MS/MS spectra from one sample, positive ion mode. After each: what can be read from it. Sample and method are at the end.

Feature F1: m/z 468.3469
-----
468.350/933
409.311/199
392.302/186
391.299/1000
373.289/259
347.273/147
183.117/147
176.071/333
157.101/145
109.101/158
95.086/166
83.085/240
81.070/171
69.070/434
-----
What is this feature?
Tentative composition C30H46NO3+. Estimated probability 0.63. tR 7.5 min.
Annotated peaks: 69.070: C5H9+ | 81.070: C6H9+ | 83.085: C6H11+ | 95.086: C7H11+ | 109.101: C8H13+ | 157.101: C12H13+ | 176.071: C10H10NO2+ | 183.117: C14H15+ | 347.273: C26H35+ | 373.289: C28H37+ (loss of C2H9NO3) | 391.299: C28H39O+ (loss of C2H7NO2) | 409.311: C28H41O2+ (loss of C2H5NO) | 468.350: precursor

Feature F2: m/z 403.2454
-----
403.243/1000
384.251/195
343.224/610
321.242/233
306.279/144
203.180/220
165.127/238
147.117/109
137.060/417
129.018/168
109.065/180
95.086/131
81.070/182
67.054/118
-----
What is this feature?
C22H36NaO5+; most likely C22H36O5 as [M+Na]+. No structure assigned. Estimated probability 0.96. tR 7.6 min.
Annotated peaks: 67.054: C5H7+ | 81.070: C6H9+ | 95.086: C7H11+ | 109.065: C7H9O+ | 129.018: C5H5O4+ | 137.060: C8H9O2+ | 147.117: C11H15+ | 165.127: C11H17O+ | 203.180: C15H23+ | 321.242: C20H33O3+ (loss of C2H3NaO2) | 343.224: C20H32NaO3+ (loss of C2H4O2) | 403.243: precursor

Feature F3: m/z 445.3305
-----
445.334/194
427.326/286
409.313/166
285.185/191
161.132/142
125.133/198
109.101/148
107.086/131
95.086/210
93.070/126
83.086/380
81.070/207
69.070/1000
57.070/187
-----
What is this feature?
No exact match. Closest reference: Ergosterol peroxide, CC(C)C(C)C=CC(C)C1CCC2C1(C)CCC1C23C=CC2(CC(O)CCC12C)OO3 ([M+H]+ 429.3363), shifted by +15.9949 (+O). Ion C28H45O4+, neutral C28H44O4. The scaffold is a hypothesis. tR 7.8 min.
Annotated peaks: 57.070: C4H9+ | 69.070: C5H9+ | 81.070: C6H9+ | 83.086: C6H11+ | 93.070: C7H9+ | 95.086: C7H11+ | 107.086: C8H11+ | 109.101: C8H13+ | 161.132: C12H17+ | 285.185: C19H25O2+ | 445.334: precursor

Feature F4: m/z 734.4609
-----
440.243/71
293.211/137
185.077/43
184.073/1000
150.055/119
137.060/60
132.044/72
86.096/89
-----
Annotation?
Tentative composition C37H69NO11P+. Estimated probability 0.58. tR 8.4 min.
Annotated peaks: 86.096: C5H12N+ | 132.044: C8H6NO+ | 137.060: C8H9O2+ | 150.055: C8H8NO2+ | 184.073: C5H15NO4P+ | 293.211: C18H29O3+

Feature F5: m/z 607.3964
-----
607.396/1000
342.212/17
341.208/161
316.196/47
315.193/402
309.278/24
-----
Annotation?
No annotation. tR 8.4 min.

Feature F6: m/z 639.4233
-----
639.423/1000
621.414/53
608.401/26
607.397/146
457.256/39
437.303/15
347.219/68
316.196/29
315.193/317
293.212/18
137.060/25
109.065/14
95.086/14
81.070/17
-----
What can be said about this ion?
C37H60NaO7+; most likely C37H60O7 as [M+Na]+. No structure assigned. Estimated probability 0.95. tR 8.5 min.
Annotated peaks: 81.070: C6H9+ | 95.086: C7H11+ | 109.065: C7H9O+ | 137.060: C8H9O2+ | 293.212: C18H29O3+ | 315.193: C18H28NaO3+ | 347.219: C19H32NaO4+ | 437.303: C27H42NaO3+ | 457.256: C25H38NaO6+ | 607.397: C36H56NaO6+ (loss of CH4O) | 621.414: C37H58NaO6+ (loss of H2O) | 639.423: precursor

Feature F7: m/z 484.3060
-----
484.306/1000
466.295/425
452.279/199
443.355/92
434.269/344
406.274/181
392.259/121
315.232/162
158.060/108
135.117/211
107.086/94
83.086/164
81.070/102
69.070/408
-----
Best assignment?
Composition C29H42NO5+; not identified further. Estimated probability 1.00. tR 8.5 min.
Annotated peaks: 69.070: C5H9+ | 81.070: C6H9+ | 83.086: C6H11+ | 107.086: C8H11+ | 135.117: C10H15+ | 158.060: C10H8NO+ | 315.232: C21H31O2+ | 392.259: C26H34NO2+ (loss of C3H8O3) | 406.274: C27H36NO2+ (loss of C2H6O3) | 434.269: C28H36NO3+ (loss of CH6O2) | 452.279: C28H38NO4+ (loss of CH4O) | 466.295: C29H40NO4+ (loss of H2O) | 484.306: precursor

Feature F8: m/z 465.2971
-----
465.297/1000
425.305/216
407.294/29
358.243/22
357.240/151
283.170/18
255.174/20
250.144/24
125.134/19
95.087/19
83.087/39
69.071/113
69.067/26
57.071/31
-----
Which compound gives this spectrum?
Composition C28H42NaO4+; not identified further. This ion alone may not settle the call. Estimated probability 0.91. tR 8.6 min.
Annotated peaks: 255.174: C18H23O+ | 283.170: C19H23O2+ | 357.240: C21H34NaO3+ | 407.294: C28H39O2+ (loss of H3NaO2) | 425.305: C28H41O3+ (loss of HNaO) | 465.297: precursor

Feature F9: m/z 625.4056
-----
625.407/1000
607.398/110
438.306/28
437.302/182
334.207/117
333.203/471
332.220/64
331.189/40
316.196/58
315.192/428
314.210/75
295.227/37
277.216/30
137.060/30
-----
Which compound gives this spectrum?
Unknown. tR 8.7 min.

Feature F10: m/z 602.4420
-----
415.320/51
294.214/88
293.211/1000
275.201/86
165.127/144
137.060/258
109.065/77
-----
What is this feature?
Composition C36H60NO6+; not identified further. This ion alone may not settle the call. Estimated probability 0.96. tR 8.8 min.
Annotated peaks: 109.065: C7H9O+ | 137.060: C8H9O2+ | 165.127: C11H17O+ | 275.201: C18H27O2+ | 293.211: C18H29O3+ | 415.320: C27H43O3+

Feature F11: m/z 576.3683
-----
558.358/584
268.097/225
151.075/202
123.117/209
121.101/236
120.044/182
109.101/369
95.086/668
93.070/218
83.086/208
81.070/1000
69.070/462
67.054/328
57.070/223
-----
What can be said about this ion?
Precursor ion composition C36H50NO5+; no structure assigned. tR 8.8 min.
Annotated peaks: 57.070: C4H9+ | 67.054: C5H7+ | 69.070: C5H9+ | 81.070: C6H9+ | 83.086: C6H11+ | 93.070: C7H9+ | 95.086: C7H11+ | 109.101: C8H13+ | 120.044: C7H6NO+ | 123.117: C9H15+ | 151.075: C9H11O2+ | 268.097: C16H14NO3+ | 558.358: C36H48NO4+ (loss of H2O)

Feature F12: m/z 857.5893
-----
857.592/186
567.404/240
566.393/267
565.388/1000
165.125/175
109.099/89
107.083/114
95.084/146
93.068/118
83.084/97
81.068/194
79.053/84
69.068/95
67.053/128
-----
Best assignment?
No annotation. tR 8.9 min.

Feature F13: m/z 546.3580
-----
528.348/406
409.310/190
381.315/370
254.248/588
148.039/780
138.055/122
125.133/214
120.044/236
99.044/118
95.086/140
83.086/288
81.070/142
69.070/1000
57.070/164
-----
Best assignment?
Level 4: C35H48NO4+. tR 9.1 min.
Annotated peaks: 57.070: C4H9+ | 69.070: C5H9+ | 81.070: C6H9+ | 83.086: C6H11+ | 95.086: C7H11+ | 99.044: C5H7O2+ | 120.044: C7H6NO+ | 125.133: C9H17+ | 138.055: C7H8NO2+ | 148.039: C8H6NO2+ | 254.248: C16H32NO+ | 381.315: C27H41O+ | 409.310: C28H41O2+ | 528.348: C35H46NO3+ (loss of H2O)

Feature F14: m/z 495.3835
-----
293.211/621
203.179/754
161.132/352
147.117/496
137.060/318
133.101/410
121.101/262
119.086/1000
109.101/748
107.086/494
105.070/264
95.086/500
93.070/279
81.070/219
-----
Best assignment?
Tentative composition C33H51O3+. Estimated probability 0.63. tR 9.3 min.
Annotated peaks: 81.070: C6H9+ | 93.070: C7H9+ | 95.086: C7H11+ | 105.070: C8H9+ | 107.086: C8H11+ | 109.101: C8H13+ | 119.086: C9H11+ | 137.060: C8H9O2+ | 147.117: C11H15+ | 161.132: C12H17+ | 203.179: C15H23+ | 293.211: C18H29O3+

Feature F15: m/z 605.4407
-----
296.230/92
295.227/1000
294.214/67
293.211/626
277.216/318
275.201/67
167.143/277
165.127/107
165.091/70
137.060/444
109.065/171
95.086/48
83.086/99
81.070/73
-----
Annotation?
Formula only (level 4): C36H60O7, [M+H]+. tR 9.3 min.
Annotated peaks: 81.070: C6H9+ | 83.086: C6H11+ | 95.086: C7H11+ | 109.065: C7H9O+ | 137.060: C8H9O2+ | 165.091: C10H13O2+ | 165.127: C11H17O+ | 167.143: C11H19O+ | 275.201: C18H27O2+ | 277.216: C18H29O2+ | 293.211: C18H29O3+ | 295.227: C18H31O3+

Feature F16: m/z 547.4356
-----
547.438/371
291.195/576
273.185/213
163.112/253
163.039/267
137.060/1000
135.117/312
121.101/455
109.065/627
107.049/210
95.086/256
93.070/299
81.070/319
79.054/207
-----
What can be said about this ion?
Tentative composition C34H59O5+. Estimated probability 0.80. tR 9.3 min.
Annotated peaks: 79.054: C6H7+ | 81.070: C6H9+ | 93.070: C7H9+ | 95.086: C7H11+ | 107.049: C7H7O+ | 109.065: C7H9O+ | 135.117: C10H15+ | 137.060: C8H9O2+ | 163.039: C9H7O3+ | 163.112: C11H15O+ | 273.185: C18H25O2+ | 291.195: C18H27O3+ | 547.438: precursor

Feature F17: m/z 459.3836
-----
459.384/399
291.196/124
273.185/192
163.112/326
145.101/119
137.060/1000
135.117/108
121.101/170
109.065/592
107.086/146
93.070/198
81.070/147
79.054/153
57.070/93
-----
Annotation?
Composition C30H51O3+; not identified further. Estimated probability 0.94. tR 9.4 min.
Annotated peaks: 57.070: C4H9+ | 79.054: C6H7+ | 81.070: C6H9+ | 93.070: C7H9+ | 107.086: C8H11+ | 109.065: C7H9O+ | 135.117: C10H15+ | 137.060: C8H9O2+ | 145.101: C11H13+ | 163.112: C11H15O+ | 273.185: C18H25O2+ | 291.196: C18H27O3+ | 459.384: precursor

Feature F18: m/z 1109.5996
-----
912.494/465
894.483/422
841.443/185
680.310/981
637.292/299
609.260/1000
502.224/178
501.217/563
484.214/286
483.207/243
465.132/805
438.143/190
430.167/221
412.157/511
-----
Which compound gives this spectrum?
Unassigned. tR 9.5 min.

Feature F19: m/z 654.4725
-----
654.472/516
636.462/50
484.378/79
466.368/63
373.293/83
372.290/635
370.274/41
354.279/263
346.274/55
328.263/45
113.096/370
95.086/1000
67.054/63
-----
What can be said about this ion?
Tentative composition C40H64NO6+. Estimated probability 0.89. tR 9.6 min.
Annotated peaks: 67.054: C5H7+ | 95.086: C7H11+ | 113.096: C7H13O+ | 328.263: C22H34NO+ | 346.274: C22H36NO2+ | 354.279: C24H36NO+ | 370.274: C24H36NO2+ | 372.290: C24H38NO2+ | 466.368: C31H48NO2+ | 484.378: C31H50NO3+ | 636.462: C40H62NO5+ (loss of H2O) | 654.472: precursor

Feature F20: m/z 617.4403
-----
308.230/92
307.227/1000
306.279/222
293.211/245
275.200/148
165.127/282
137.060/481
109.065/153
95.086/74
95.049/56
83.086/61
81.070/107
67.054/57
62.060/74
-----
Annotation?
Composition C37H61O7+; not identified further. Estimated probability 0.97. tR 9.7 min.
Annotated peaks: 67.054: C5H7+ | 81.070: C6H9+ | 83.086: C6H11+ | 95.049: C6H7O+ | 95.086: C7H11+ | 109.065: C7H9O+ | 137.060: C8H9O2+ | 165.127: C11H17O+ | 275.200: C18H27O2+ | 293.211: C18H29O3+ | 307.227: C19H31O3+

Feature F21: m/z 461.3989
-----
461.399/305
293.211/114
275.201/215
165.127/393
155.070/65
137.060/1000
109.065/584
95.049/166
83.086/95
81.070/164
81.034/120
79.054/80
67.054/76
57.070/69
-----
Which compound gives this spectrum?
Tentative composition C30H53O3+. Estimated probability 0.62. tR 9.7 min.
Annotated peaks: 57.070: C4H9+ | 67.054: C5H7+ | 79.054: C6H7+ | 81.034: C5H5O+ | 81.070: C6H9+ | 83.086: C6H11+ | 95.049: C6H7O+ | 109.065: C7H9O+ | 137.060: C8H9O2+ | 155.070: C8H11O3+ | 165.127: C11H17O+ | 275.201: C18H27O2+ | 293.211: C18H29O3+ | 461.399: precursor

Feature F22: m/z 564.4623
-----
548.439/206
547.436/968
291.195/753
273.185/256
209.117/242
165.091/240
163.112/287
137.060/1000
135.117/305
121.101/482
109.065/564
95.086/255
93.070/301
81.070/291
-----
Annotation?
Tentative composition C34H62NO5+. Estimated probability 0.59. tR 9.8 min.
Annotated peaks: 81.070: C6H9+ | 93.070: C7H9+ | 95.086: C7H11+ | 109.065: C7H9O+ | 135.117: C10H15+ | 137.060: C8H9O2+ | 163.112: C11H15O+ | 165.091: C10H13O2+ | 209.117: C12H17O3+ | 273.185: C18H25O2+ | 291.195: C18H27O3+ | 547.436: C34H59O5+ (loss of NH3)

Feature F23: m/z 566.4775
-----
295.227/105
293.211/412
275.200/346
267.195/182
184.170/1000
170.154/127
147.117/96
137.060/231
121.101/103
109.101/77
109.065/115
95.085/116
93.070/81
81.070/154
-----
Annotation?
Tentative composition C34H64NO5+. This ion alone may not settle the call. Estimated probability 0.75. tR 10.0 min.
Annotated peaks: 81.070: C6H9+ | 93.070: C7H9+ | 95.085: C7H11+ | 109.065: C7H9O+ | 109.101: C8H13+ | 137.060: C8H9O2+ | 147.117: C11H15+ | 170.154: C10H20NO+ | 184.170: C11H22NO+ | 267.195: C16H27O3+ | 275.200: C18H27O2+ | 293.211: C18H29O3+ | 295.227: C18H31O3+

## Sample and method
Sample origin: Alternaria
Instrument: Q Exactive
This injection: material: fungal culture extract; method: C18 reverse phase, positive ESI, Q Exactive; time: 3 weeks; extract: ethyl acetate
Project: Chemical and Genetic Fungal Diversity
